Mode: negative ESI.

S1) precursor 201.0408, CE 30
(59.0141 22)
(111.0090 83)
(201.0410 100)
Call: The ion is C8H9O6-. Estimated probability 0.99. RT = 5.7 min.
Peaks:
  59.0141 C2H3O2-
  111.0090 C5H3O3- (loss of C3H6O3)
  201.0410 C8H9O6- precursor
Structure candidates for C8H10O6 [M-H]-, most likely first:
  3-ethoxycarbonylpent-2-enedioic acid, CCOC(=O)C(=CC(=O)O)CC(=O)O, p=0.17
  other, p=0.83

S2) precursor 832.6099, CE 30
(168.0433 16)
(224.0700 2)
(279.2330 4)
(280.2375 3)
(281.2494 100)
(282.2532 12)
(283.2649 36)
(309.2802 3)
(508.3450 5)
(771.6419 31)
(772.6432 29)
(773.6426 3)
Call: Lipid PC 36:1 (C44H86NO8P, [M+HCOO]-); chains and positions are not fixed. Estimated probability 0.98. RT = 5.7 min.
Peaks:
  168.0433 C4H11NO4P-
  281.2494 C18H33O2-
  283.2649 C18H35O2-

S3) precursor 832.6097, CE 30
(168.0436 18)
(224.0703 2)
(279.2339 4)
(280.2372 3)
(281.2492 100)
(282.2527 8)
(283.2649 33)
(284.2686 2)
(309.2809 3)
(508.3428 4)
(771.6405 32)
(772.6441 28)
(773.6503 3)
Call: Lipid PC 36:1 (C44H86NO8P, [M+HCOO]-); chains and positions are not fixed. Estimated probability 0.98. RT = 5.6 min.
Peaks:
  168.0436 C4H11NO4P-
  281.2492 C18H33O2-
  283.2649 C18H35O2-
  508.3428 C25H51NO7P-

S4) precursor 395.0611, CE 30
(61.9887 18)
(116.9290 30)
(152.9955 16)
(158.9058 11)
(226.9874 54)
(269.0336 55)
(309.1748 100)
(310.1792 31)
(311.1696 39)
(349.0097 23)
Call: No confident match or formula. RT = 5.6 min

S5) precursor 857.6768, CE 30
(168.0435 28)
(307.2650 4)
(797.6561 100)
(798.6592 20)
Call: Lipid: SM 42:2;O2 (C47H93N2O6P, [M+HCOO]-). Sum composition; the individual chains are not resolved. RT = 5.7 min.
Peaks:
  168.0435 C4H11NO4P-
  797.6561 C46H90N2O6P- (loss of C2H4O2)

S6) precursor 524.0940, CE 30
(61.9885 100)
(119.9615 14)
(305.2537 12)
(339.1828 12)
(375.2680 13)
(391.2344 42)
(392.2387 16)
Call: Unassigned. RT = 5.6 min

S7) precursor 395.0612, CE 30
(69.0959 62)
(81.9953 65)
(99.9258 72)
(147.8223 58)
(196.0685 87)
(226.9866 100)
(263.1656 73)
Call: Not annotated. RT = 5.6 min

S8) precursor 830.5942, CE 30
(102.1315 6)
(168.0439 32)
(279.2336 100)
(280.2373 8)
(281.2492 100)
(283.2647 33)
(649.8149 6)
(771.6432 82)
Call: C45H85NO10P-; most likely C44H84NO8P as [M+HCOO]-. No structure assigned. Likely class: Glycerophospholipids. Estimated probability 0.98. RT = 5.6 min.
Peaks:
  168.0439 C4H11NO4P-
  279.2336 C18H31O2-
  281.2492 C18H33O2-
  283.2647 C18H35O2-

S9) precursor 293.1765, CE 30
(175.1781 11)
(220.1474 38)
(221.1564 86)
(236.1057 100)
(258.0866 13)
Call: The ion is C17H25O4-. Likely class: Prenol lipids. Estimated probability 1.00. RT = 5.7 min.
Peaks:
  220.1474 C14H20O2-•
  236.1057 C13H16O4-•

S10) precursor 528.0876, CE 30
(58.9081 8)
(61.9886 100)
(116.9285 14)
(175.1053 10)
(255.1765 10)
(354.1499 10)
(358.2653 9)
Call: Unknown. RT = 5.7 min

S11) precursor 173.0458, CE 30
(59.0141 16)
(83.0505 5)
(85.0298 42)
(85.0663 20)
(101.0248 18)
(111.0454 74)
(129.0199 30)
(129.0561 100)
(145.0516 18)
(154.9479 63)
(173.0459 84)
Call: C7H9O5-; most likely C7H10O5 as [M-H]-. No structure assigned. Estimated probability 0.99. RT = 5.7 min.
Peaks:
  59.0141 C2H3O2-
  83.0505 C5H7O- (loss of C2H2O4)
  85.0298 C4H5O2- (loss of C3H4O3)
  85.0663 C5H9O- (loss of C2O4)
  101.0248 C4H5O3- (loss of C3H4O2)
  111.0454 C6H7O2- (loss of CH2O3)
  129.0199 C5H5O4- (loss of C2H4O)
  129.0561 C6H9O3- (loss of CO2)
  145.0516 C6H9O4- (loss of CO)
  173.0459 C7H9O5- precursor
Structure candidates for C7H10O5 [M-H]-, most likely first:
  2-Oxoheptanedioic acid, O=C(O)CCCCC(=O)C(=O)O, p=0.30
  C=C(C(=O)O)C(O)CCC(=O)O (in silico), p=0.05
  2-(2-oxoethyl)pentanedioic acid, O=CCC(CCC(=O)O)C(=O)O, p=0.04
  O=C(O)CCC1OC(=O)CC1O (in silico), p=0.03
  other, p=0.58

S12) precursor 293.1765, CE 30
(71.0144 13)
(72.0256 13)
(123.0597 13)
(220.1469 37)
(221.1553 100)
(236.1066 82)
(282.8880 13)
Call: The ion is C17H25O4-. Estimated probability 1.00. RT = 5.6 min.
Peaks:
  71.0144 C3H3O2-
  220.1469 C14H20O2-•
  221.1553 C14H21O2- (loss of C3H4O2)
  236.1066 C13H16O4-•

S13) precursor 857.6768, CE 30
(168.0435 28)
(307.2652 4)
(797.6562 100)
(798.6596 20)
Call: [M+HCOO]- of SM 42:2;O2, C47H93N2O6P (rule-based lipid annotation). Sum composition; the individual chains are not resolved. RT = 5.5 min.
Peaks:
  168.0435 C4H11NO4P-
  797.6562 C46H90N2O6P- (loss of C2H4O2)

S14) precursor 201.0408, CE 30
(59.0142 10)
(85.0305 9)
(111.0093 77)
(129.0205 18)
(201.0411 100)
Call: The ion is C8H9O6-. Estimated probability 0.99. RT = 5.6 min.
Peaks:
  59.0142 C2H3O2-
  85.0305 C4H5O2-
  111.0093 C5H3O3- (loss of C3H6O3)
  129.0205 C5H5O4- (loss of C3H4O2)
  201.0411 C8H9O6- precursor
Structure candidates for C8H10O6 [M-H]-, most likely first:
  3-ethoxycarbonylpent-2-enedioic acid, CCOC(=O)C(=CC(=O)O)CC(=O)O, p=0.17
  other, p=0.83

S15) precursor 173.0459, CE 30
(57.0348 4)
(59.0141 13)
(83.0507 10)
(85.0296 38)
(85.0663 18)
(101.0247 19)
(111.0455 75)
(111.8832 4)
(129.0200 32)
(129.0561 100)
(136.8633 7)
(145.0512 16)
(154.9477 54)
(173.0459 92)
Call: C7H9O5-; most likely C7H10O5 as [M-H]-. No structure assigned. Estimated probability 0.99. RT = 5.6 min.
Peaks:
  57.0348 C3H5O-
  59.0141 C2H3O2-
  83.0507 C5H7O- (loss of C2H2O4)
  85.0296 C4H5O2- (loss of C3H4O3)
  85.0663 C5H9O- (loss of C2O4)
  101.0247 C4H5O3- (loss of C3H4O2)
  111.0455 C6H7O2- (loss of CH2O3)
  129.0200 C5H5O4- (loss of C2H4O)
  129.0561 C6H9O3- (loss of CO2)
  145.0512 C6H9O4- (loss of CO)
  173.0459 C7H9O5- precursor
Structure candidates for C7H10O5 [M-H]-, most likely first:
  2-Oxoheptanedioic acid, O=C(O)CCCCC(=O)C(=O)O, p=0.30
  C=C(C(=O)O)C(O)CCC(=O)O (in silico), p=0.05
  2-(2-oxoethyl)pentanedioic acid, O=CCC(CCC(=O)O)C(=O)O, p=0.04
  O=C(O)CCC1OC(=O)CC1O (in silico), p=0.03
  other, p=0.58

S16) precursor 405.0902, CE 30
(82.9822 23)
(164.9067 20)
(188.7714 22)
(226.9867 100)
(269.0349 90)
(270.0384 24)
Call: Unknown. RT = 5.6 min

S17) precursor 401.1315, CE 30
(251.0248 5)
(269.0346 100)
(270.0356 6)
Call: Unknown. RT = 5.6 min

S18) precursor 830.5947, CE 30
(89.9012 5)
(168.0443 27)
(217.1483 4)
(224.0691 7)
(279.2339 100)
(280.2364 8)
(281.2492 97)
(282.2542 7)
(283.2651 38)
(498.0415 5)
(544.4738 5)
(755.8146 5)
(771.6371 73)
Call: C45H85NO10P-; most likely C44H84NO8P as [M+HCOO]-. No structure assigned. Estimated probability 0.98. RT = 5.7 min.
Peaks:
  168.0443 C4H11NO4P-
  224.0691 C7H15NO5P-
  279.2339 C18H31O2-
  281.2492 C18H33O2-
  283.2651 C18H35O2-
  544.4738 C35H62NO3-

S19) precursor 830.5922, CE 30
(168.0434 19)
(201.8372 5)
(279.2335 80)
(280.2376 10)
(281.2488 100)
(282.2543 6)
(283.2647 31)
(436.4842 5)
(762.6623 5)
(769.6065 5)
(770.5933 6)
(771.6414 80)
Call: C45H85NO10P-; most likely C44H84NO8P as [M+HCOO]-. No structure assigned. Estimated probability 0.98. RT = 5.7 min.
Peaks:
  168.0434 C4H11NO4P-
  279.2335 C18H31O2-
  281.2488 C18H33O2-
  283.2647 C18H35O2-

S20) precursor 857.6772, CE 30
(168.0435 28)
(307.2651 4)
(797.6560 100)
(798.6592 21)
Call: SM 42:2;O2, C47H93N2O6P, [M+HCOO]-; sphingomyelin by its class-specific fragments. RT = 5.6 min.
Peaks:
  168.0435 C4H11NO4P-
  797.6560 C46H90N2O6P- (loss of C2H4O2)

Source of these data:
Organism: Staphylococcus xylosus
Acquired on: Thermo Orbitrap Exploris 120
Study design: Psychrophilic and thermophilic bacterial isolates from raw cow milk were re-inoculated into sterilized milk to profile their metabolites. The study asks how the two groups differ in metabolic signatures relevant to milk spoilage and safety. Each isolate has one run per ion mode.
Method: negative ion mode
Treatment: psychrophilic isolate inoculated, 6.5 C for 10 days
Material: sterilized milk culture
Strain: isolate E63
Group: psychrophile
Project: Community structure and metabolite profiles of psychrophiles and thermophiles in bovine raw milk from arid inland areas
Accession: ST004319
